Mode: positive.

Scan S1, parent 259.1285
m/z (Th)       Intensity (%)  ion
86.0599        5              C4H8NO+
100.0755       5              C5H10NO+
114.0548       4              C5H8NO2+
125.0707       12             C6H9N2O+
136.0755       5              C8H10NO+
154.0859       12             C8H12NO2+
200.0913       57             C9H14NO4+
211.1073       100            C10H15N2O3+
229.1179       77             C10H17N2O4+
259.1284       78             C11H19N2O5+ precursor
Best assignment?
Best ion formula, uncertain: C11H19N2O5+. Observed at 24 s.

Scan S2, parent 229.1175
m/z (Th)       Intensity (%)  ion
84.0443        94             C4H6NO+
86.0962        8              C5H12N+
116.0702       18             C5H10NO2+
118.0859       59             C5H12NO2+
123.0800       6
138.0907       12             C8H12NO+
151.0750       6
155.1175       11             C8H15N2O+
167.0700       29
169.0855       15
183.1126       100            C9H15N2O2+
What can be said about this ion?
Formula C10H16N2O4, ion [M+H]+. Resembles Pyroglutamylvaline (O=C(O)C(NC(=O)C1CCC(=O)N1)C(C)C) but not peak for peak; possibly an isomer. Belongs to Carboxylic acids and derivatives. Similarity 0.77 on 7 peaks. Observed at 46 s.

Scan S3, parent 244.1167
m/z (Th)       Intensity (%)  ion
80.0495        12             C5H6N+
85.0284        2              C4H5O2+
87.0440        2              C4H7O2+
94.0647        5              C6H8N+
95.0491        3              C6H7O+
100.0750       3              C5H10NO+
112.0749       2              C6H10NO+
113.9256       2
116.0700       3              C5H10NO2+
122.0595       10             C7H8NO+
140.0701       16             C7H10NO2+
167.0689       5
179.1936       2
184.0952       4
185.0807       6              C9H13O4+
203.0215       8
208.0960       3              C11H14NO3+
221.0319       3
226.1068       27             C11H16NO4+
226.1428       7
238.7896       3
244.1169       100            C11H18NO5+ precursor
Which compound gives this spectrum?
Ion formula C11H18NO5+; adduct and structure open. Observed at 46 s.

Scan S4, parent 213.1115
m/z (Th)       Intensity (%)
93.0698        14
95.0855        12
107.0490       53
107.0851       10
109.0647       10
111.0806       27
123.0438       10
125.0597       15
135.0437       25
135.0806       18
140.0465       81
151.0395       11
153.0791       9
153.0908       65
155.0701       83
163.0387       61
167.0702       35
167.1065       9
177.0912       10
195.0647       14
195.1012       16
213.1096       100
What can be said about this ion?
Unknown. Observed at 109 s.

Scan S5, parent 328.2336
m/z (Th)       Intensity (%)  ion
87.0441        6              C4H7O2+
89.0596        100            C4H9O2+
103.0752       15             C5H11O2+
133.0858       35             C6H13O3+
147.1012       18             C7H15O3+
191.1277       4
195.1227       6              C8H19O5+
211.0743       21
269.1161       11
287.0782       7
310.1653       5
311.2050       21             C14H31O7+
What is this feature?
C14H34NO7+; most likely C14H30O7 as [M+NH4]+. No structure assigned. Observed at 156 s.
Ranked candidates for C14H30O7 [M+NH4]+: 0.10 OCCCOCCOCCOCCOCCOCCCO; 0.05 OCCCOCCCOCCOCCOCCOCCO (in silico); 0.04 CC(O)COC(C)COCCOCCOCCOCCO (in silico); 0.81 other

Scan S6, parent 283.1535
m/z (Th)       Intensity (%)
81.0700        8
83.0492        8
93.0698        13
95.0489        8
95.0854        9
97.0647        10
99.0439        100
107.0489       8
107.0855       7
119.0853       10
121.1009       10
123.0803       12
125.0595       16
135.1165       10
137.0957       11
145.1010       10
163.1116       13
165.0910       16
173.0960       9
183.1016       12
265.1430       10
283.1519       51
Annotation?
Not annotated. Observed at 185 s.

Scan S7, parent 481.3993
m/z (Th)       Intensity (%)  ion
81.0699        8              C6H9+
84.0808        7              C5H10N+
89.0596        4
123.1166       13             C9H15+
133.0853       2
137.0596       2
140.1432       48             C9H18N+
342.2637       12             C19H36NO4+
481.3990       100            C28H53N2O4+ precursor
Best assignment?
C28H52N2O4, [M+H]+: Bis(2,2,6,6-tetramethyl-4-piperidyl)sebacate or an isomer (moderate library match). CC1(C)CC(OC(=O)CCCCCCCCC(=O)OC2CC(C)(C)NC(C)(C)C2)CC(C)(C)N1. Class: Fatty Acyls. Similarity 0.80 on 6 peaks. Observed at 213 s.

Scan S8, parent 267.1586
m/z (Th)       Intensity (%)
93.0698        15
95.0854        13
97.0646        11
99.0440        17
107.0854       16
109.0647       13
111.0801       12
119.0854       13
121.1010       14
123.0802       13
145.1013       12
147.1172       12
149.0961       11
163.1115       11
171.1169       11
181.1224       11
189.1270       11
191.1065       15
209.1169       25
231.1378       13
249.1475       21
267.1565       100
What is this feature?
Unknown. Observed at 215 s.

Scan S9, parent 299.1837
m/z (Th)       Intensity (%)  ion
79.0542        10             C6H7+
81.0698        13             C6H9+
83.0490        32             C5H7O+
93.0697        13             C7H9+
95.0489        12             C6H7O+
95.0854        23             C7H11+
97.0644        12             C6H9O+
101.0595       77             C5H9O2+
105.0694       16             C8H9+
107.0853       24             C8H11+
109.1010       14             C8H13+
111.0439       100            C6H7O2+
119.0856       10             C9H11+
125.0950       9              C8H13O+
129.0547       34             C6H9O3+
131.0853       7              C10H11+
133.1010       8              C10H13+
135.1165       30             C10H15+
147.0651       10             C6H11O4+
153.1270       29             C10H17O+
175.1117       10
203.0219       11
Best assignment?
Ion formula C16H27O5+; adduct and structure open. Observed at 274 s.

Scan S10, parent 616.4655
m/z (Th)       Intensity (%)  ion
81.0699        4              C6H9+
87.0441        5              C4H7O2+
95.0491        5              C6H7O+
99.0806        7              C6H11O+
109.0649       4              C7H9O+
115.0750       11             C6H11O2+
117.0908       100            C6H13O2+
125.0958       7              C8H13O+
135.1009       4              C6H15O3+
175.1328       35             C9H19O3+
233.1747       10             C12H25O4+
291.2155       4              C15H31O5+
Identity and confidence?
[M+NH4]+ of C30H62O11: PPG (10), CC(O)COC(C)COC(C)COC(C)COC(C)COC(C)COC(C)COC(C)COC(C)COC(C)CO, or an isomer much like it. Observed at 296 s.
Ranked candidates for C30H62O11 [M+NH4]+: 0.46 PPG (10), CC(O)COC(C)COC(C)COC(C)COC(C)COC(C)COC(C)COC(C)COC(C)COC(C)CO; 0.10 CC(O)COC(C)COC(C)COC(C)COC(C)COCC(C)OCC(C)OCC(C)OCC(C)OCC(C)O; 0.44 other

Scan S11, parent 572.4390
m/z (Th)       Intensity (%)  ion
85.1012        25             C6H13+
87.0440        6              C4H7O2+
89.0597        100            C4H9O2+
117.0908       5              C6H13O2+
133.0858       42             C6H13O3+
177.1119       11             C8H17O4+
229.2162       5              C14H29O2+
555.4100       7              C28H59O10+
Identity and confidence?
C28H62NO10+; most likely C28H58O10 as [M+NH4]+. No structure assigned. Class: Organooxygen compounds. Observed at 353 s.
Ranked candidates for C28H58O10 [M+NH4]+: 0.46 CCCCCCCCCCOCCOCCOCCOCCOCCOCCOCCOCCOCCO; 0.05 CC(C)CCCCCCCOCCOCCOCCOCCOCCOCCOCCOCCOCCO; 0.49 other

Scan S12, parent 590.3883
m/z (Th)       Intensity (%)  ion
87.0440        62             C4H7O2+
89.0596        26             C4H9O2+
103.0388       100            C4H7O3+
121.0645       24             C8H9O+
125.0958       6              C8H13O+
131.0701       16             C6H11O3+
133.0855       13             C6H13O3+
135.0806       7              C9H11O+
147.0648       10             C6H11O4+
147.0803       8              C10H11O+
149.0959       6              C10H13O+
165.0906       11             C10H13O2+
175.0960       7              C8H15O4+
233.1899       25             C16H25O+
247.2047       4              C17H27O+
277.2160       33             C18H29O2+
461.2360       6              C22H37O10+
Identity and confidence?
C30H56NO10+; most likely C30H52O10 as [M+NH4]+. No structure assigned. Class: Benzene and substituted derivatives. Observed at 361 s.
Ranked candidates for C30H52O10 [M+NH4]+: 0.18 CC(C)(C)CC(C)(C)c1ccc(OCCOCCOCCOCCOCCOCCOCCOCC(=O)O)cc1 (in silico); 0.07 CCCCCCCCc1ccc(OCCOCCOCCOCCOCCOCCOCCOCC(=O)O)cc1; 0.75 other

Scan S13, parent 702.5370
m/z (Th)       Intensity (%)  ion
85.1011        17             C6H13+
87.0440        10             C4H7O2+
89.0596        100            C4H9O2+
97.1013        5              C7H13+
117.0907       7              C6H13O2+
133.0857       38             C6H13O3+
177.1119       11             C8H17O4+
271.2627       5              C17H35O2+
Annotation?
C35H76NO12+; most likely C35H72O12 as [M+NH4]+. No structure assigned. Class: Organooxygen compounds. Observed at 410 s.
Ranked candidates for C35H72O12 [M+NH4]+: 0.30 CCCCCCCCCCCCCOCCOCCOCCOCCOCCOCCOCCOCCOCCOCCOCCO; 0.08 CC(C)CCCCCCCCCCOCCOCCOCCOCCOCCOCCOCCOCCOCCOCCOCCO; 0.62 other

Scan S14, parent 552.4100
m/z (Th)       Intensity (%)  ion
83.0492        5              C5H7O+
85.1010        11             C6H13+
89.0596        36             C4H9O2+
101.0594       5              C5H9O2+
111.0438       15             C6H7O2+
133.0857       15             C6H13O3+
155.0699       54             C8H11O3+
157.0856       7              C8H13O3+
173.0805       100            C8H13O4+
177.1120       4              C8H17O4+
217.1066       11             C10H17O5+
239.1482       5              C10H23O6+
261.1331       10             C12H21O6+
305.1589       5
341.2670       4
349.1849       34
407.3362       19             C22H47O6+
Identity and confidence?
C28H58NO9+; most likely C28H54O9 as [M+NH4]+. No structure assigned. Observed at 414 s.
Ranked candidates for C28H54O9 [M+NH4]+: 0.49 CCCCCCCCCCCCOCCOCCOCCOCCOCCOC(=O)CCCCC(=O)O; 0.51 other

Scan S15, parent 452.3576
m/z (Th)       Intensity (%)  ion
85.1009        21             C6H13+
87.0440        5              C4H7O2+
89.0596        100            C4H9O2+
133.0857       45             C6H13O3+
151.0963       5              C6H15O4+
177.1111       7              C8H17O4+
199.0541       5
239.1488       36             C10H23O6+
407.3390       4
435.3667       11
What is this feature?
C23H50NO7+; most likely C23H46O7 as [M+NH4]+. No structure assigned. Class: Carboxylic acids and derivatives. Observed at 431 s.
Ranked candidates for C23H46O7 [M+NH4]+: 0.08 C=CCCCCCCCCCOCCOCCOCCOCCOCCOCCO; 0.08 CCCCCCCCCCCCOCCOCCOCCOCCOCCOC=O (in silico); 0.84 other

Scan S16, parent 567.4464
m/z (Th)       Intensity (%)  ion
81.0696        5              C6H9+
85.1012        17             C6H13+
87.0442        5              C4H7O2+
89.0596        100            C4H9O2+
97.1008        5              C7H13+
133.0856       39             C6H13O3+
155.0699       6              C8H11O3+
173.0806       5              C8H13O4+
177.1114       6              C8H17O4+
542.9478       5
Best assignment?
C30H63O9+; most likely C30H62O9 as [M+H]+. No structure assigned. Observed at 434 s.
Ranked candidates for C30H62O9 [M+H]+: 0.48 CCCCCCCCCCCCCCOCCOCCOCCOCCOCCOCCOCCOCCO; 0.52 other

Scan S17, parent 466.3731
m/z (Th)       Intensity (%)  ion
85.1011        7              C6H13+
87.0440        100            C4H7O2+
89.0595        16
103.0388       25             C4H7O3+
103.0752       13             C5H11O2+
121.0855       4              C5H13O3+
131.0701       4              C6H11O3+
133.0857       7
Best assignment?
C24H52NO7+; most likely C24H48O7 as [M+NH4]+. No structure assigned. Observed at 435 s.
Ranked candidates for C24H48O7 [M+NH4]+: 0.30 CCCCCCCCCCCCOCCOCCOCCOCCOCCOC(C)=O; 0.13 CCCCCCCCCCCCCCOCCOCCOCCOCCOCC(=O)O; 0.03 CCCCCCCCCCCCCCOC(=O)COCCOCCOCCOCCO (in silico); 0.54 other

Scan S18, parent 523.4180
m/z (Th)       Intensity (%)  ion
83.0851        5              C6H11+
85.1012        18             C6H13+
87.0440        6              C4H7O2+
89.0596        100
117.0910       5              C6H13O2+
133.0856       33
155.0701       4              C8H11O3+
173.0806       5              C8H13O4+
177.1121       7
Annotation?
Ion formula C28H59O8+; adduct and structure open. Class: Organooxygen compounds. Observed at 435 s.

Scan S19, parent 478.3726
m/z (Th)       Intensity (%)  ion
85.1011        10             C6H13+
89.0596        46
99.0439        12             C5H7O2+
101.0596       7              C5H9O2+
111.0438       19             C6H7O2+
133.0852       8
143.0698       14             C7H11O3+
151.0959       23             C6H15O4+
155.0700       42             C8H11O3+
157.0858       10             C8H13O3+
173.0805       100            C8H13O4+
217.1075       5              C10H17O5+
261.1331       55             C12H21O6+
333.3003       16             C19H41O4+
Which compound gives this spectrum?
Best ion formula, uncertain: C25H52NO7+. Class: Carboxylic acids and derivatives. Observed at 436 s.

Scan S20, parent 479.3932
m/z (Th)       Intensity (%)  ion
83.0855        4              C6H11+
85.1010        17             C6H13+
87.0439        5              C4H7O2+
89.0596        100
133.0856       34
177.1120       6
Identity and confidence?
Ion formula C26H55O7+; adduct and structure open. Class: Organooxygen compounds. Observed at 437 s.

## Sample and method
Source given for the study: Homo sapiens
Mass spectrometer: Q Exactive
Material: surface swab
Setting: house
Extract: ethanol
Data set: Homechem LCMS data
Tags: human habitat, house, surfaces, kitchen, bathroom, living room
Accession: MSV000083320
